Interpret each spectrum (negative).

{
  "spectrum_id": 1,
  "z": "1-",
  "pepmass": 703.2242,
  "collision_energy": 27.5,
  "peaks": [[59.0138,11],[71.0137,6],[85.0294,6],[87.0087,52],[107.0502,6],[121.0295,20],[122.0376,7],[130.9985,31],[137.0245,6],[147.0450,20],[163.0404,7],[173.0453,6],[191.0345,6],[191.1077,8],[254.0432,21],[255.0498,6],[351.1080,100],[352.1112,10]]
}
Composition C34H39O16-; not identified further. Estimated probability 0.98.
Peak assignments: 59.0138: C2H3O2-; 71.0137: C3H3O2-; 85.0294: C4H5O2-; 87.0087: C3H3O3-; 107.0502: C7H7O-; 121.0295: C7H5O2-; 130.9985: C4H3O5-; 137.0245: C7H5O3-; 147.0450: C9H7O2-; 163.0404: C9H7O3-; 173.0453: C7H9O5-; 191.0345: C10H7O4-; 191.1077: C12H15O2-; 254.0432: C11H10O7-•; 351.1080: C17H19O8-

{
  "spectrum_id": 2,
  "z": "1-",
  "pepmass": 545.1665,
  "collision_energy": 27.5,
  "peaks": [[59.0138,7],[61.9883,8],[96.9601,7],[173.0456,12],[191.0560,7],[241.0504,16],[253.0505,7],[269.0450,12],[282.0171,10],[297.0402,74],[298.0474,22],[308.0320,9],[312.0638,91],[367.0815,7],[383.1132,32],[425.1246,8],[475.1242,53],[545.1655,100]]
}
C27H29O12-; most likely C27H30O12 as [M-H]-. No structure assigned. Estimated probability 0.99.
Peak assignments: 59.0138: C2H3O2-; 173.0456: C7H9O5-; 191.0560: C7H11O6-; 241.0504: C14H9O4-; 253.0505: C15H9O4-; 297.0402: C16H9O6-; 312.0638: C17H12O6-•; 383.1132: C21H19O7-; 425.1246: C23H21O8-; 475.1242: C23H23O11-; 545.1655: C27H29O12- precursor

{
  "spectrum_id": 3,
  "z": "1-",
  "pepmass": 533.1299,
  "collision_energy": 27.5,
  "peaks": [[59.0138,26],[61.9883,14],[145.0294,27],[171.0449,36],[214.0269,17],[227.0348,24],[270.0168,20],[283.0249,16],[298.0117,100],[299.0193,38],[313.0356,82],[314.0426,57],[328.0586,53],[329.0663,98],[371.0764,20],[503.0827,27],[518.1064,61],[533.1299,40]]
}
Composition C25H25O13-; not identified further. Estimated probability 1.00.
Peak assignments: 59.0138: C2H3O2-; 145.0294: C9H5O2-; 171.0449: C11H7O2-; 227.0348: C13H7O4-; 313.0356: C16H9O7-; 314.0426: C16H10O7-•; 328.0586: C17H12O7-•; 329.0663: C17H13O7-; 503.0827: C23H19O13-; 518.1064: C24H22O13-•; 533.1299: C25H25O13- precursor

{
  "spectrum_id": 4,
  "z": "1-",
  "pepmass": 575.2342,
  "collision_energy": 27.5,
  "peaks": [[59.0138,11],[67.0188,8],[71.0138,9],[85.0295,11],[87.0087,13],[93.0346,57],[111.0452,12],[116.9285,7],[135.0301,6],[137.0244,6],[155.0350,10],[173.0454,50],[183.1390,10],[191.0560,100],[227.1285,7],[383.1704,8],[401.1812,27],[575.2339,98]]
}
Composition C26H39O14-; not identified further. Class: Carboxylic acids and derivatives. Estimated probability 0.96.
Peak assignments: 59.0138: C2H3O2-; 67.0188: C4H3O-; 71.0138: C3H3O2-; 85.0295: C4H5O2-; 87.0087: C3H3O3-; 93.0346: C6H5O-; 111.0452: C6H7O2-; 135.0301: C4H7O5-; 137.0244: C7H5O3-; 155.0350: C7H7O4-; 173.0454: C7H9O5-; 183.1390: C11H19O2-; 191.0560: C7H11O6-; 227.1285: C12H19O4-; 383.1704: C19H27O8-; 401.1812: C19H29O9-; 575.2339: C26H39O14- precursor

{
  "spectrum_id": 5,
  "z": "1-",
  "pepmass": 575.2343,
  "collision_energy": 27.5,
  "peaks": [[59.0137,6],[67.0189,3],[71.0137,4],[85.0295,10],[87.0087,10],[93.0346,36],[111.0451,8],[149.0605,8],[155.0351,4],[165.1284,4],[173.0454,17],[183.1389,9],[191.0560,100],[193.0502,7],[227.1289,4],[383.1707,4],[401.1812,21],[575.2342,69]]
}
Composition C26H39O14-; not identified further. Class: Carboxylic acids and derivatives. Estimated probability 0.96.
Peak assignments: 59.0137: C2H3O2-; 85.0295: C4H5O2-; 87.0087: C3H3O3-; 93.0346: C6H5O-; 111.0451: C6H7O2-; 149.0605: C9H9O2-; 155.0351: C7H7O4-; 165.1284: C11H17O-; 173.0454: C7H9O5-; 183.1389: C11H19O2-; 191.0560: C7H11O6-; 193.0502: C10H9O4-; 227.1289: C12H19O4-; 383.1707: C19H27O8-; 401.1812: C19H29O9-; 575.2342: C26H39O14- precursor

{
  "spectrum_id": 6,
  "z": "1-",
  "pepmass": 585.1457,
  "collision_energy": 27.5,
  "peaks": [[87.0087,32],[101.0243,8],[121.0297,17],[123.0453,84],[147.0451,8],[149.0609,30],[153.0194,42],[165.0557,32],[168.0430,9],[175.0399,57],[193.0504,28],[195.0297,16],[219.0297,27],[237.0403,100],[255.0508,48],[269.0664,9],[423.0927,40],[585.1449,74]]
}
C25H29O16-; most likely C25H30O16 as [M-H]-. No structure assigned. Estimated probability 1.00.
Peak assignments: 87.0087: C3H3O3-; 101.0243: C4H5O3-; 121.0297: C7H5O2-; 123.0453: C7H7O2-; 147.0451: C9H7O2-; 149.0609: C9H9O2-; 153.0194: C7H5O4-; 165.0557: C9H9O3-; 175.0399: C10H7O3-; 193.0504: C10H9O4-; 195.0297: C9H7O5-; 219.0297: C11H7O5-; 237.0403: C11H9O6-; 255.0508: C11H11O7-; 269.0664: C12H13O7-; 423.0927: C19H19O11-; 585.1449: C25H29O16- precursor

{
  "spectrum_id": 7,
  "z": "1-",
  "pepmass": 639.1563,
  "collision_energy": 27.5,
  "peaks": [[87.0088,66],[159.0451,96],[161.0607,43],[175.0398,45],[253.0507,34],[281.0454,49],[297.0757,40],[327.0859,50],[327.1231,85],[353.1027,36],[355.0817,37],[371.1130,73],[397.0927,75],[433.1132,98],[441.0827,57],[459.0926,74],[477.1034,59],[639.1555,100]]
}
C28H31O17-; most likely C28H32O17 as [M-H]-. No structure assigned. Estimated probability 0.96.
Peak assignments: 87.0088: C3H3O3-; 159.0451: C10H7O2-; 161.0607: C10H9O2-; 175.0398: C10H7O3-; 253.0507: C15H9O4-; 281.0454: C16H9O5-; 353.1027: C20H17O6-; 355.0817: C19H15O7-; 371.1130: C20H19O7-; 397.0927: C21H17O8-; 433.1132: C21H21O10-; 441.0827: C22H17O10-; 459.0926: C22H19O11-; 477.1034: C22H21O12-; 639.1555: C28H31O17- precursor

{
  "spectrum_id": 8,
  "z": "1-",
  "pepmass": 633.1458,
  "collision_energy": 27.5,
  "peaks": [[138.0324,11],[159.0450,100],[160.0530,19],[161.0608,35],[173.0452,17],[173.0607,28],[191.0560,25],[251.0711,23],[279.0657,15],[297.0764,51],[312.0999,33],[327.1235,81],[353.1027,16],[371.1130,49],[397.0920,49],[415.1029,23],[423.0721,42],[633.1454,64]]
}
C29H29O16-; most likely C29H30O16 as [M-H]-. No structure assigned. Estimated probability 0.99.
Peak assignments: 138.0324: C7H6O3-•; 159.0450: C10H7O2-; 160.0530: C10H8O2-•; 161.0608: C10H9O2-; 173.0452: C7H9O5-; 173.0607: C11H9O2-; 191.0560: C7H11O6-; 251.0711: C16H11O3-; 297.0764: C17H13O5-; 312.0999: C18H16O5-•; 327.1235: C19H19O5-; 353.1027: C20H17O6-; 371.1130: C20H19O7-; 415.1029: C21H19O9-; 423.0721: C22H15O9-; 633.1454: C29H29O16- precursor

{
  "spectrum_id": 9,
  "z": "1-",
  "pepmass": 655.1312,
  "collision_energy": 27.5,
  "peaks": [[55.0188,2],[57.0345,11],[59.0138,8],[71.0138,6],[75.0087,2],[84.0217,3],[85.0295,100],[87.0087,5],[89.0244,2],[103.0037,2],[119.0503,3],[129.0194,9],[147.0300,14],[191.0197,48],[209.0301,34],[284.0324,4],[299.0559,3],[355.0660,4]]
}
C31H27O16-; most likely C31H28O16 as [M-H]-. No structure assigned. Estimated probability 0.94.
Peak assignments: 57.0345: C3H5O-; 59.0138: C2H3O2-; 71.0138: C3H3O2-; 85.0295: C4H5O2-; 87.0087: C3H3O3-; 129.0194: C5H5O4-; 147.0300: C5H7O5-; 191.0197: C6H7O7-; 209.0301: C6H9O8-

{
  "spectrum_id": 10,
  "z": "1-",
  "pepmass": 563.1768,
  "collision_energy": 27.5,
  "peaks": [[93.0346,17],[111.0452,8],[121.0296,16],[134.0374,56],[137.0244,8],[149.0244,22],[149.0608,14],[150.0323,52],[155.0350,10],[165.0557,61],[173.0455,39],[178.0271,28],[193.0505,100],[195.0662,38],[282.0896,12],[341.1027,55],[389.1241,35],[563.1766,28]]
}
C27H31O13-; most likely C27H32O13 as [M-H]-. No structure assigned. Estimated probability 1.00.
Peak assignments: 93.0346: C6H5O-; 111.0452: C6H7O2-; 121.0296: C7H5O2-; 134.0374: C8H6O2-•; 137.0244: C7H5O3-; 149.0244: C8H5O3-; 149.0608: C9H9O2-; 150.0323: C8H6O3-•; 155.0350: C7H7O4-; 165.0557: C9H9O3-; 173.0455: C7H9O5-; 178.0271: C9H6O4-•; 193.0505: C10H9O4-; 195.0662: C10H11O4-; 282.0896: C17H14O4-•; 341.1027: C19H17O6-; 389.1241: C20H21O8-; 563.1766: C27H31O13- precursor

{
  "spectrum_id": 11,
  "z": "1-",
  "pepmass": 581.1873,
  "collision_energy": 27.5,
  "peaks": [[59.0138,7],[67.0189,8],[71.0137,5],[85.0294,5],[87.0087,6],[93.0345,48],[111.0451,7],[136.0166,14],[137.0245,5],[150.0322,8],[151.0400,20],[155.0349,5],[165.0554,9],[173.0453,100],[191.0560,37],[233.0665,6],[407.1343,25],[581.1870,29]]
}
Composition C27H33O14-; not identified further. Estimated probability 0.99.
Peak assignments: 59.0138: C2H3O2-; 67.0189: C4H3O-; 71.0137: C3H3O2-; 85.0294: C4H5O2-; 87.0087: C3H3O3-; 93.0345: C6H5O-; 111.0451: C6H7O2-; 136.0166: C7H4O3-•; 137.0245: C7H5O3-; 151.0400: C8H7O3-; 155.0349: C7H7O4-; 165.0554: C9H9O3-; 173.0453: C7H9O5-; 191.0560: C7H11O6-; 233.0665: C9H13O7-; 407.1343: C20H23O9-; 581.1870: C27H33O14- precursor

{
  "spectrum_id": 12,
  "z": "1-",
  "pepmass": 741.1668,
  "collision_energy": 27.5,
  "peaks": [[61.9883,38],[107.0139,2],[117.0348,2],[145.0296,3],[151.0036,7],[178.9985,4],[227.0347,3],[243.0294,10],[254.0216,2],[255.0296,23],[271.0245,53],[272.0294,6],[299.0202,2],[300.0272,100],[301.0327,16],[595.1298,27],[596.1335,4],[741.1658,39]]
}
Composition C35H33O18-; not identified further. Class: Flavonoids. Estimated probability 1.00.
Peak assignments: 243.0294: C13H7O5-; 300.0272: C15H8O7-•; 595.1298: C26H27O16-; 741.1658: C35H33O18- precursor

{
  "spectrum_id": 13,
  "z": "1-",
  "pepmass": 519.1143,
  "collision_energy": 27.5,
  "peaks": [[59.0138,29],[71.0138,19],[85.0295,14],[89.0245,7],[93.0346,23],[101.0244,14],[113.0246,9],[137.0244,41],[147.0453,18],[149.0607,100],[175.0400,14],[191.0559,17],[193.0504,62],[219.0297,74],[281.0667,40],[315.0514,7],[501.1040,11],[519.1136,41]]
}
C24H23O13-; most likely C24H24O13 as [M-H]-. No structure assigned. Estimated probability 1.00.
Peak assignments: 59.0138: C2H3O2-; 71.0138: C3H3O2-; 85.0295: C4H5O2-; 89.0245: C3H5O3-; 93.0346: C6H5O-; 101.0244: C4H5O3-; 113.0246: C5H5O3-; 137.0244: C7H5O3-; 147.0453: C9H7O2-; 149.0607: C9H9O2-; 175.0400: C10H7O3-; 191.0559: C7H11O6-; 193.0504: C10H9O4-; 219.0297: C11H7O5-; 281.0667: C13H13O7-; 315.0514: C16H11O7-; 501.1040: C24H21O12-; 519.1136: C24H23O13- precursor

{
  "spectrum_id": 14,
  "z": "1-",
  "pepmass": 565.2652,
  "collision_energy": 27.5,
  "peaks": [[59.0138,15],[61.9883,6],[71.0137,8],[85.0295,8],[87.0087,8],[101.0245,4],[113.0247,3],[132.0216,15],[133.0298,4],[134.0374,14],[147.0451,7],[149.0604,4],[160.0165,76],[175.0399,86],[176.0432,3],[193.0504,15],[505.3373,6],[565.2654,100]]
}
C29H41O11-; most likely C29H42O11 as [M-H]-. No structure assigned. Estimated probability 0.96.
Peak assignments: 59.0138: C2H3O2-; 71.0137: C3H3O2-; 85.0295: C4H5O2-; 87.0087: C3H3O3-; 101.0245: C4H5O3-; 133.0298: C8H5O2-; 134.0374: C8H6O2-•; 147.0451: C9H7O2-; 149.0604: C9H9O2-; 175.0399: C10H7O3-; 193.0504: C10H9O4-; 565.2654: C29H41O11- precursor

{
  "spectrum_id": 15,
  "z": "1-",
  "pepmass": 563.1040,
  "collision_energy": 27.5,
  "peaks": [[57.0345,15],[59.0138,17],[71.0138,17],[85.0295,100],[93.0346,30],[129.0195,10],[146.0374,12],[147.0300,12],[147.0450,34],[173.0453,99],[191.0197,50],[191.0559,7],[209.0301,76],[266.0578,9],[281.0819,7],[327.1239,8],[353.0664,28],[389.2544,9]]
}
Tentative composition C25H23O15-. Estimated probability 0.56.
Peak assignments: 57.0345: C3H5O-; 59.0138: C2H3O2-; 71.0138: C3H3O2-; 85.0295: C4H5O2-; 93.0346: C6H5O-; 129.0195: C5H5O4-; 146.0374: C9H6O2-•; 147.0300: C5H7O5-; 147.0450: C9H7O2-; 173.0453: C7H9O5-; 191.0197: C6H7O7-; 191.0559: C7H11O6-; 209.0301: C6H9O8-; 281.0819: C17H13O4-; 327.1239: C19H19O5-; 353.0664: C19H13O7-

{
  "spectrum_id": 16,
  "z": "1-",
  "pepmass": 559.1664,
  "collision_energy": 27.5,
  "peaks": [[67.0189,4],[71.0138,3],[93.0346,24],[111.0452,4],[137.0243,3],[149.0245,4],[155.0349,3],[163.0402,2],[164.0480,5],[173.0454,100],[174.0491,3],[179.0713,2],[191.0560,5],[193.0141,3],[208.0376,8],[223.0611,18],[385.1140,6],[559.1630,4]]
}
C24H31O15-; most likely C24H32O15 as [M-H]-. No structure assigned. Estimated probability 0.99.
Possible structures for C24H32O15 [M-H]- (probability): COc1cc(C=CC(=O)OC2C(O)CC(O)(C(=O)O)CC2O)cc(OC)c1OC1OC(CO)C(O)C(O)C1O (in silico) (0.11); other (0.89)
Peak assignments: 93.0346: C6H5O-; 111.0452: C6H7O2-; 149.0245: C8H5O3-; 173.0454: C7H9O5-; 191.0560: C7H11O6-; 223.0611: C11H11O5-; 385.1140: C17H21O10-; 559.1630: C24H31O15- precursor

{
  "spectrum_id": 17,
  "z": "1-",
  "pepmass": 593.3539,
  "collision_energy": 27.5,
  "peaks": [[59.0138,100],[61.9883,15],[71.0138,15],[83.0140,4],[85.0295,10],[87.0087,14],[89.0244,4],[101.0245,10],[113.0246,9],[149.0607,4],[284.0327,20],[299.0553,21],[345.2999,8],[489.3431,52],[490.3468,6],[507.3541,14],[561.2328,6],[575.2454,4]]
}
Composition C29H53O12-; not identified further. Estimated probability 0.96.
Peak assignments: 59.0138: C2H3O2-; 71.0138: C3H3O2-; 85.0295: C4H5O2-; 87.0087: C3H3O3-; 101.0245: C4H5O3-; 113.0246: C5H5O3-; 149.0607: C9H9O2-; 489.3431: C26H49O8-; 507.3541: C26H51O9-

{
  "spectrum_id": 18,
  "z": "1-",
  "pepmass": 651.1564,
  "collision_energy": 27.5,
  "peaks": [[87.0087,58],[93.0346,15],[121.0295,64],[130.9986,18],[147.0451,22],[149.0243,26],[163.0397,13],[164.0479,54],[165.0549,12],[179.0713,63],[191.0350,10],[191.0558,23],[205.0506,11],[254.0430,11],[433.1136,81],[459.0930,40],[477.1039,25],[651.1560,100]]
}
Composition C29H31O17-; not identified further. Estimated probability 0.99.
Peak assignments: 87.0087: C3H3O3-; 93.0346: C6H5O-; 121.0295: C7H5O2-; 130.9986: C4H3O5-; 147.0451: C9H7O2-; 149.0243: C8H5O3-; 163.0397: C9H7O3-; 164.0479: C9H8O3-•; 179.0713: C10H11O3-; 191.0350: C10H7O4-; 191.0558: C7H11O6-; 205.0506: C11H9O4-; 254.0430: C11H10O7-•; 433.1136: C21H21O10-; 459.0930: C22H19O11-; 477.1039: C22H21O12-; 651.1560: C29H31O17- precursor

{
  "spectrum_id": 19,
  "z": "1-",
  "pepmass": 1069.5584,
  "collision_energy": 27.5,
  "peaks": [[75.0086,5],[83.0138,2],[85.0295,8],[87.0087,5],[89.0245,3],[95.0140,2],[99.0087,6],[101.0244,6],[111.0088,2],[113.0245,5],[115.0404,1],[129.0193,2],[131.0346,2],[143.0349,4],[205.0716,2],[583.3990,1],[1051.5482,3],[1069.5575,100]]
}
C54H85O21-; most likely C54H86O21 as [M-H]-. No structure assigned. Estimated probability 0.98.
Peak assignments: 75.0086: C2H3O3-; 83.0138: C4H3O2-; 85.0295: C4H5O2-; 87.0087: C3H3O3-; 89.0245: C3H5O3-; 95.0140: C5H3O2-; 99.0087: C4H3O3-; 101.0244: C4H5O3-; 111.0088: C5H3O3-; 113.0245: C5H5O3-; 115.0404: C5H7O3-; 129.0193: C5H5O4-; 131.0346: C5H7O4-; 143.0349: C6H7O4-; 205.0716: C8H13O6-; 1051.5482: C54H83O20-; 1069.5575: C54H85O21- precursor

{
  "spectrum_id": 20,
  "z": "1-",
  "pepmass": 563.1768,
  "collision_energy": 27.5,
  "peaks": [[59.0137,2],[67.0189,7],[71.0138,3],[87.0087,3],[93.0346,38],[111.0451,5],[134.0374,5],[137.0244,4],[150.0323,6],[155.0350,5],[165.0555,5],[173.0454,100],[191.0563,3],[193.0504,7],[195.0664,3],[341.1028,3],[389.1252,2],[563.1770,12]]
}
C27H31O13-; most likely C27H32O13 as [M-H]-. No structure assigned. Estimated probability 0.99.
Peak assignments: 67.0189: C4H3O-; 93.0346: C6H5O-; 111.0451: C6H7O2-; 155.0350: C7H7O4-; 165.0555: C9H9O3-; 173.0454: C7H9O5-; 193.0504: C10H9O4-; 563.1770: C27H31O13- precursor

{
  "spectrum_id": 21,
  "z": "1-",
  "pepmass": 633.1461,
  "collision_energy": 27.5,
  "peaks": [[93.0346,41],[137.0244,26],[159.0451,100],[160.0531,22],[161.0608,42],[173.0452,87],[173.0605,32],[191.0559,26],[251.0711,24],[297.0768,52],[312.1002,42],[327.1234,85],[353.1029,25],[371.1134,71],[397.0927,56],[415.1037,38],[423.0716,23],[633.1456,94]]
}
C29H29O16-; most likely C29H30O16 as [M-H]-. No structure assigned. Estimated probability 0.99.
Peak assignments: 93.0346: C6H5O-; 137.0244: C7H5O3-; 159.0451: C10H7O2-; 160.0531: C10H8O2-•; 161.0608: C10H9O2-; 173.0452: C7H9O5-; 173.0605: C11H9O2-; 191.0559: C7H11O6-; 251.0711: C16H11O3-; 297.0768: C17H13O5-; 312.1002: C18H16O5-•; 327.1234: C19H19O5-; 353.1029: C20H17O6-; 371.1134: C20H19O7-; 397.0927: C21H17O8-; 415.1037: C21H19O9-; 423.0716: C22H15O9-; 633.1456: C29H29O16- precursor

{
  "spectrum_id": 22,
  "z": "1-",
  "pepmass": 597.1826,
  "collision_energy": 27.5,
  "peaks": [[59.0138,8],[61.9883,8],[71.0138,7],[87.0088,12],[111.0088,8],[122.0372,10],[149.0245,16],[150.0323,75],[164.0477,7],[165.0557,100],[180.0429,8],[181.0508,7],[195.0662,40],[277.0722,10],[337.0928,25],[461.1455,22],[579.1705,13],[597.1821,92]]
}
Composition C27H33O15-; not identified further. Estimated probability 0.95.
Peak assignments: 59.0138: C2H3O2-; 71.0138: C3H3O2-; 87.0088: C3H3O3-; 111.0088: C5H3O3-; 122.0372: C7H6O2-•; 149.0245: C8H5O3-; 150.0323: C8H6O3-•; 165.0557: C9H9O3-; 181.0508: C9H9O4-; 195.0662: C10H11O4-; 277.0722: C14H13O6-; 337.0928: C16H17O8-; 461.1455: C23H25O10-; 597.1821: C27H33O15- precursor
